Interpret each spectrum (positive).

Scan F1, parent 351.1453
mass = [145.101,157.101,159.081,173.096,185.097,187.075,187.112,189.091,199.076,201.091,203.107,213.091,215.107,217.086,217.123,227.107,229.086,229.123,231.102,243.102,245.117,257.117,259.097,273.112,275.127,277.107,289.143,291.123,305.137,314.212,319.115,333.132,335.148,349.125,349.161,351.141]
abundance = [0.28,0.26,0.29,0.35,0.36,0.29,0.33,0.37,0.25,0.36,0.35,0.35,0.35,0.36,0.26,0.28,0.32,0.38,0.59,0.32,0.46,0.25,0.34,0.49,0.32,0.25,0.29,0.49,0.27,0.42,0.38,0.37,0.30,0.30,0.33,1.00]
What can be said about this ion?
Unassigned. Eluted at 6.4 min.

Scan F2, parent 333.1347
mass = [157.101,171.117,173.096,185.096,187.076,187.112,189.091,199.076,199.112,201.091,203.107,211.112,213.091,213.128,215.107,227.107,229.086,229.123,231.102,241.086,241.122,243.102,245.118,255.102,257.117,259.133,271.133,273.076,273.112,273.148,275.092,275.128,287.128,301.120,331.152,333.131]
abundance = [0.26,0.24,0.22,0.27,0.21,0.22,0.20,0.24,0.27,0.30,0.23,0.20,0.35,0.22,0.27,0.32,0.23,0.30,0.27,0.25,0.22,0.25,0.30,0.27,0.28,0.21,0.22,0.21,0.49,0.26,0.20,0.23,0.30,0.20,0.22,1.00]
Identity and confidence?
No annotation. Eluted at 6.4 min.

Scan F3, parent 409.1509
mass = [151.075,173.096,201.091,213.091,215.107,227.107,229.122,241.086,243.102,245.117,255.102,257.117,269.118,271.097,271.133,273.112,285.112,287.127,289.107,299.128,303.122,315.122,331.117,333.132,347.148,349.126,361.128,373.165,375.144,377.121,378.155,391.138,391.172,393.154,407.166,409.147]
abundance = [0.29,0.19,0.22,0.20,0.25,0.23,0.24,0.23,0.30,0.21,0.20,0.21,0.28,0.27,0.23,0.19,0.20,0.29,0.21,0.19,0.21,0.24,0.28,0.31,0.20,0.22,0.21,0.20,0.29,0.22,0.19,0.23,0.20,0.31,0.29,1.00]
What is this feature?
Unassigned. Eluted at 6.4 min.

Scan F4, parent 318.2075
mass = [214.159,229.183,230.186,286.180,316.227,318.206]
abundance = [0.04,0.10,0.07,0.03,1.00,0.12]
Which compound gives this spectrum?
Not annotated. Eluted at 6.4 min.

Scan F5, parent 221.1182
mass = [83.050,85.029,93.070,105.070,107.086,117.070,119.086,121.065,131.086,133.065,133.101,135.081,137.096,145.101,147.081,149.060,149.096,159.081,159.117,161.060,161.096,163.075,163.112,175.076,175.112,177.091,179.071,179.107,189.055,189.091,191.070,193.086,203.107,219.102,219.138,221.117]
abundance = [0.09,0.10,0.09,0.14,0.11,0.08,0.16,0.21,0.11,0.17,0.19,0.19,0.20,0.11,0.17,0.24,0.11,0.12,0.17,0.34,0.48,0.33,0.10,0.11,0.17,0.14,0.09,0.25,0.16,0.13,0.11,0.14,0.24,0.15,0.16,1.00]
ion = ["C5H7O+ (C8H10O2 lost)","C4H5O2+ (C9H12O lost)","C7H9+ (C6H8O3 lost)","C8H9+ (C5H8O3 lost)","C8H11+ (C5H6O3 lost)","C9H9+ (C4H8O3 lost)","C9H11+ (C4H6O3 lost)","C8H9O+ (C5H8O2 lost)","C10H11+ (C3H6O3 lost)","C9H9O+ (C4H8O2 lost)","C10H13+ (C3H4O3 lost)","C9H11O+ (C4H6O2 lost)","C9H13O+ (C4H4O2 lost)","C11H13+ (C2H4O3 lost)","C10H11O+ (C3H6O2 lost)","C9H9O2+ (C4H8O lost)","C10H13O+ (C3H4O2 lost)","C11H11O+ (C2H6O2 lost)","C12H15+ (CH2O3 lost)","C10H9O2+ (C3H8O lost)","C11H13O+ (C2H4O2 lost)","C10H11O2+ (C3H6O lost)","C11H15O+ (C2H2O2 lost)","C11H11O2+ (C2H6O lost)","C12H15O+ (CH2O2 lost)","C11H13O2+ (C2H4O lost)","C10H11O3+ (C3H6 lost)","C11H15O2+ (C2H2O lost)","","C12H13O2+ (CH4O lost)","C11H11O3+ (C2H6 lost)","C11H13O3+ (C2H4 lost)","C13H15O2+ (H2O lost)","","","C13H17O3+ precursor"]
Identity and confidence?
The ion is C13H17O3+. Eluted at 6.4 min.

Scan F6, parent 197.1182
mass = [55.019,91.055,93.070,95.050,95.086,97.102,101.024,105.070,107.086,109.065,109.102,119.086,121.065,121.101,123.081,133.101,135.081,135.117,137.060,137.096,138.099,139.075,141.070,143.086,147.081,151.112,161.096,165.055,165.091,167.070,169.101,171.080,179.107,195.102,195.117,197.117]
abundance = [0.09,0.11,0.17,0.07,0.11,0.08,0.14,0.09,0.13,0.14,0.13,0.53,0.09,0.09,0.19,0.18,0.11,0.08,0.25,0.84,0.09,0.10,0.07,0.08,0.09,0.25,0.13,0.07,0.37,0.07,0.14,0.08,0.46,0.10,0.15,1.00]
ion = ["C3H3O+ (C8H14O2 lost)","C7H7+ (C4H10O3 lost)","C7H9+ (C4H8O3 lost)","C6H7O+ (C5H10O2 lost)","C7H11+ (C4H6O3 lost)","C7H13+ (C4H4O3 lost)","C4H5O3+ (C7H12 lost)","C8H9+ (C3H8O3 lost)","C8H11+ (C3H6O3 lost)","C7H9O+ (C4H8O2 lost)","C8H13+ (C3H4O3 lost)","C9H11+ (C2H6O3 lost)","C8H9O+ (C3H8O2 lost)","C9H13+ (C2H4O3 lost)","C8H11O+ (C3H6O2 lost)","C10H13+ (CH2O2 + H2O lost)","C9H11O+ (C2H6O2 lost)","C10H15+ (CH2O3 lost)","C8H9O2+ (C3H8O lost)","C9H13O+ (C2H4O2 lost)","","C8H11O2+ (C3H6O lost)","","C11H11+ (3 H2O lost)","C10H11O+ (CH6O2 lost)","C10H15O+ (CH2O2 lost)","C11H13O+ (2 H2O lost)","","C10H13O2+ (CH4O lost)","C9H11O3+ (C2H6 lost)","","","C11H15O2+ (H2O lost)","","","C11H17O3+ precursor"]
What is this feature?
The ion is C11H17O3+. Eluted at 6.4 min.

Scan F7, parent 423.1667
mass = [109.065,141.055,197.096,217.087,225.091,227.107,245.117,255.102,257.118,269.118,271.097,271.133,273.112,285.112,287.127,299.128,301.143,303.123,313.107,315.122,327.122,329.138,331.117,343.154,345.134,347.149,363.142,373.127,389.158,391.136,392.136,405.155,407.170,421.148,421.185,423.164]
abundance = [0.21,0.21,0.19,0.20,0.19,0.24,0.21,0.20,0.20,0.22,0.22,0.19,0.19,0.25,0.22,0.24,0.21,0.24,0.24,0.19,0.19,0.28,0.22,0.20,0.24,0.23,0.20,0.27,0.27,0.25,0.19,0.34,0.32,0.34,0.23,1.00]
ion = ["C7H9O+","C7H9O3+","C14H13O+","C13H13O3+","C15H13O2+ (C6H14O7 lost)","C15H15O2+ (C6H12O7 lost)","C15H17O3+ (C6H10O6 lost)","C16H15O3+ (C5H12O6 lost)","C16H17O3+ (C5H10O6 lost)","C17H17O3+ (C4H10O6 lost)","C16H15O4+ (C5H12O5 lost)","C17H19O3+ (C4H8O6 lost)","C16H17O4+ (C5H10O5 lost)","C17H17O4+ (C4H10O5 lost)","C17H19O4+ (C4H8O5 lost)","C18H19O4+ (C3H8O5 lost)","C18H21O4+ (C3H6O5 lost)","C17H19O5+ (C4H8O4 lost)","C18H17O5+ (C3H10O4 lost)","C18H19O5+ (C3H8O4 lost)","C19H19O5+ (C2H8O4 lost)","C19H21O5+ (C2H6O4 lost)","C18H19O6+ (C3H8O3 lost)","C20H23O5+ (CH4O4 lost)","C19H21O6+ (C2H6O3 lost)","C19H23O6+ (C2H4O3 lost)","","C20H21O7+ (CH6O2 lost)","","","","C21H25O8+ (H2O lost)","","","","C21H27O9+ precursor"]
Best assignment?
C21H27O9+; most likely C21H26O9 as [M+H]+. No structure assigned. Eluted at 6.5 min.

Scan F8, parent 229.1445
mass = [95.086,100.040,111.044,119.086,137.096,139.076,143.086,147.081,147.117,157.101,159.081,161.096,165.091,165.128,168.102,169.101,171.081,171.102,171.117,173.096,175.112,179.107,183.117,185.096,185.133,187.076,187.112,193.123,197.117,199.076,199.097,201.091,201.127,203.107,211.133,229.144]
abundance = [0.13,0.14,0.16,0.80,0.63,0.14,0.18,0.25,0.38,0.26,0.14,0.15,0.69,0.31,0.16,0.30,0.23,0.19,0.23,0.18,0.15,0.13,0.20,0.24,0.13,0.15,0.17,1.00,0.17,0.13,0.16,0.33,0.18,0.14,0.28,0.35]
ion = ["C7H11+ (C5H10O4 lost)","","C6H7O2+ (C6H14O2 lost)","C9H11+ (C3H10O4 lost)","C9H13O+ (C3H8O3 lost)","C8H11O2+ (C4H10O2 lost)","C11H11+ (CH10O4 lost)","C10H11O+ (C2H10O3 lost)","C11H15+ (CH6O4 lost)","C12H13+ (H8O4 lost)","C11H11O+ (CH10O3 lost)","C11H13O+ (CH8O3 lost)","C10H13O2+ (C2H8O2 lost)","C11H17O+ (CH2O2 + H2O lost)","","","","C9H15O3+ (C3H6O lost)","","","C12H15O+ (3 H2O lost)","C11H15O2+ (CH6O2 lost)","","","","","","C12H17O2+ (2 H2O lost)","C11H17O3+ (CH4O lost)","","C10H15O4+ (C2H6 lost)","","","","C12H19O3+ (H2O lost)","C12H21O4+ precursor"]
Identity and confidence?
C12H21O4+; most likely C12H20O4 as [M+H]+. No structure assigned. Eluted at 6.5 min.

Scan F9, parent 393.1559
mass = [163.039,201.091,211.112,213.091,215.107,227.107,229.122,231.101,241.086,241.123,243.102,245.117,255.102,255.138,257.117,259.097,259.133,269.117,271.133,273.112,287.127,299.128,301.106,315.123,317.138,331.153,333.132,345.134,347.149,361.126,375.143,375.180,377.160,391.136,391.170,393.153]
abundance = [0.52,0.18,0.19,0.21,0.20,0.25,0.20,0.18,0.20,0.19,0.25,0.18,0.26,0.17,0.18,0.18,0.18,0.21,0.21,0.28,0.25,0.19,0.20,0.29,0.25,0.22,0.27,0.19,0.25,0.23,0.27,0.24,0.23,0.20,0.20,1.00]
ion = ["C9H7O3+","C13H13O2+ (C7H12O6 lost)","C15H15O+ (C5H10O7 lost)","C14H13O2+ (C6H12O6 lost)","C14H15O2+ (C6H10O6 lost)","C15H15O2+ (C5H10O6 lost)","C15H17O2+ (C5H8O6 lost)","C14H15O3+ (C6H10O5 lost)","C15H13O3+ (C5H12O5 lost)","C16H17O2+ (C4H8O6 lost)","C15H15O3+ (C5H10O5 lost)","C15H17O3+ (C5H8O5 lost)","C16H15O3+ (C4H10O5 lost)","C17H19O2+ (C3H6O6 lost)","C16H17O3+ (C4H8O5 lost)","C15H15O4+ (C5H10O4 lost)","C16H19O3+ (C4H6O5 lost)","C17H17O3+ (C3H8O5 lost)","C17H19O3+ (C3H6O5 lost)","C16H17O4+ (C4H8O4 lost)","C17H19O4+ (C3H6O4 lost)","C18H19O4+ (C2H6O4 lost)","C17H17O5+ (C3H8O3 lost)","C18H19O5+ (C2H6O3 lost)","C18H21O5+ (C2H4O3 lost)","C19H23O5+ (CH2O3 lost)","","C19H21O6+ (CH4O2 lost)","C19H23O6+ (CH2O2 lost)","","C20H23O7+ (H2O lost)","","","","","C20H25O8+ precursor"]
Annotation?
The ion is C20H25O8+. Eluted at 6.5 min.

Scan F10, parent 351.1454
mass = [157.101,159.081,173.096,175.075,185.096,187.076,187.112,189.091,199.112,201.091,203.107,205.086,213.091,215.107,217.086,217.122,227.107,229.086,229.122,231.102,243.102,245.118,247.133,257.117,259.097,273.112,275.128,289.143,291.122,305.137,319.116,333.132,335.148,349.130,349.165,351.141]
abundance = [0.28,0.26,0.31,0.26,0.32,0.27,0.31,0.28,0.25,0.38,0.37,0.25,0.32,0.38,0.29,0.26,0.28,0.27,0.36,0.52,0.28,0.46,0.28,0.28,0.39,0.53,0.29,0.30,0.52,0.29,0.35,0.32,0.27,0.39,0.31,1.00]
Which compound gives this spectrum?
Unassigned. Eluted at 6.5 min.

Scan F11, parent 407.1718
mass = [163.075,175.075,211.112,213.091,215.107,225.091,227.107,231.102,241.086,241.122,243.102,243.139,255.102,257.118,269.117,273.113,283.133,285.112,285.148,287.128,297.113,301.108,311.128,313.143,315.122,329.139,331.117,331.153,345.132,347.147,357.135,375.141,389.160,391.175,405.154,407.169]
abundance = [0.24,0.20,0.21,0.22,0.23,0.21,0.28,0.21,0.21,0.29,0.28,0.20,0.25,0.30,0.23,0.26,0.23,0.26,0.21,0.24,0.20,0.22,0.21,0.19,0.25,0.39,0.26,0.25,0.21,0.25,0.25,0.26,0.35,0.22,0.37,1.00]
ion = ["C10H11O2+","C11H11O2+","C15H15O+ (C6H12O7 lost)","C14H13O2+ (C7H14O6 lost)","C14H15O2+ (C7H12O6 lost)","C15H13O2+ (C6H14O6 lost)","C15H15O2+ (C6H12O6 lost)","C14H15O3+ (C7H12O5 lost)","C15H13O3+ (C6H14O5 lost)","C16H17O2+ (C5H10O6 lost)","C15H15O3+ (C6H12O5 lost)","C16H19O2+ (C5H8O6 lost)","C16H15O3+ (C5H12O5 lost)","C16H17O3+ (C5H10O5 lost)","C17H17O3+ (C4H10O5 lost)","C16H17O4+ (C5H10O4 lost)","C18H19O3+ (C3H8O5 lost)","C17H17O4+ (C4H10O4 lost)","C18H21O3+ (C3H6O5 lost)","C17H19O4+ (C4H8O4 lost)","C18H17O4+ (C3H10O4 lost)","C17H17O5+ (C4H10O3 lost)","C19H19O4+ (C2H8O4 lost)","C19H21O4+ (C2H6O4 lost)","C18H19O5+ (C3H8O3 lost)","C19H21O5+ (C2H6O3 lost)","C18H19O6+ (C3H8O2 lost)","C19H23O5+ (C2H4O3 lost)","C19H21O6+ (C2H6O2 lost)","","C20H21O6+ (CH6O2 lost)","","C21H25O7+ (H2O lost)","","","C21H27O8+ precursor"]
Annotation?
Tentative composition C21H27O8+. Eluted at 6.5 min.

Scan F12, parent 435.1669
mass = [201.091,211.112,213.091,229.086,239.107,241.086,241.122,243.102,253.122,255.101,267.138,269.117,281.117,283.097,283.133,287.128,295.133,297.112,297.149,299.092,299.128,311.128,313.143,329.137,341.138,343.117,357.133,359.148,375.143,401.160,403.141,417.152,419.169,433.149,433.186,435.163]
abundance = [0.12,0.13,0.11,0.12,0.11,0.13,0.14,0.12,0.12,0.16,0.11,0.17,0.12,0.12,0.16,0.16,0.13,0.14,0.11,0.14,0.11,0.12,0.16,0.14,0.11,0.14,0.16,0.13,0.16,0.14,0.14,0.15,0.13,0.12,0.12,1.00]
ion = ["C13H13O2+","C15H15O+","C14H13O2+","C14H13O3+","C16H15O2+ (C6H12O7 lost)","C15H13O3+ (C7H14O6 lost)","C16H17O2+ (C6H10O7 lost)","C15H15O3+ (C7H12O6 lost)","C17H17O2+ (C5H10O7 lost)","C16H15O3+ (C6H12O6 lost)","C18H19O2+ (C4H8O7 lost)","C17H17O3+ (C5H10O6 lost)","C18H17O3+ (C4H10O6 lost)","C17H15O4+ (C5H12O5 lost)","C18H19O3+ (C4H8O6 lost)","C17H19O4+ (C5H8O5 lost)","C19H19O3+ (C3H8O6 lost)","C18H17O4+ (C4H10O5 lost)","C19H21O3+ (C3H6O6 lost)","C17H15O5+ (C5H12O4 lost)","C18H19O4+ (C4H8O5 lost)","C19H19O4+ (C3H8O5 lost)","C19H21O4+ (C3H6O5 lost)","","C20H21O5+ (C2H6O4 lost)","C19H19O6+ (C3H8O3 lost)","C20H21O6+ (C2H6O3 lost)","C20H23O6+ (C2H4O3 lost)","C20H23O7+ (C2H4O2 lost)","","C21H23O8+ (CH4O lost)","","","","","C22H27O9+ precursor"]
What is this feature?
The ion is C22H27O9+. Eluted at 6.5 min.

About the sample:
Listed for the study as a whole: Synechococcus, environmental samples
Mass spectrometer: Q Exactive HF-X
Preparation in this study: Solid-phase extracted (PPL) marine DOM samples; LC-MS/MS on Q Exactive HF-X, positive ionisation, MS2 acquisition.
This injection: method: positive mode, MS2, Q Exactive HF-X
Data set: DOM Interlab-LCMS 2021 - lab 18
Repository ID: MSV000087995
